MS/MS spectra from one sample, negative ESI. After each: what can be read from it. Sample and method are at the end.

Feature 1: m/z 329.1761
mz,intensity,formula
69.0656,16,
175.0401,10,
255.1023,25,C16H15O3- loss of C4H10O
269.1186,27,C17H17O3- loss of C3H8O
270.1268,14,
285.1499,284,C18H21O3- loss of C2H4O
286.1527,30,
311.1656,78,C20H23O3- loss of H2O
327.1602,19,
329.1760,999,precursor
ID: Composition C20H25O4-; not identified further. Collision energy 27.5.

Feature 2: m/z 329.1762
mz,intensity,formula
171.1030,108,C9H15O3-
207.1394,101,C13H19O2-
231.1026,101,C14H15O3- loss of C6H10O
299.0199,307,
299.1290,700,C18H19O4- loss of C2H6
300.1367,854,C18H20O4-•
311.1656,123,C20H23O3- loss of H2O
314.0436,173,
314.1527,409,C19H22O4-•
329.1744,999,precursor
ID: Composition C20H25O4-; not identified further. Collision energy 27.5.

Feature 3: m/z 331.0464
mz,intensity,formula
136.0772,25,
174.0320,25,
201.0196,320,
202.0268,60,C11H6O4-•
227.0352,35,C13H7O4-
229.0144,138,
230.0221,153,
258.0171,146,
299.0199,35,
331.0463,999,precursor
ID: Ion C16H11O8-, likely [M-H]- of C16H12O8; structure open. Collision energy 27.5.

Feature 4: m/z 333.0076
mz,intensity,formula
209.0608,20,
253.0508,999,C15H9O4- loss of SO3
254.0541,78,
333.0077,82,precursor
ID: Ion C15H9O7S-, likely [M-H]- of C15H10O7S; structure open. Collision energy 27.5.

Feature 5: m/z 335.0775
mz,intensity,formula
59.0138,330,C2H3O2-
83.0139,398,C4H3O2-
99.0089,270,C4H3O3-
111.0089,999,C5H3O3-
125.0247,474,C6H5O3-
127.0039,329,C5H3O4-
136.9881,236,
153.0198,304,C7H5O4-
157.0146,274,C6H5O5-
169.0144,972,C7H5O5-
ID: Ion C16H15O8-, likely [M-H]- of C16H16O8; structure open. Collision energy 27.5.

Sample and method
Organism listed for the study: Scutellaria barbata
MS platform: Q Exactive
Data set: Reference metabolome of Scutellaria barbata, several tissues, redundant spectra removed
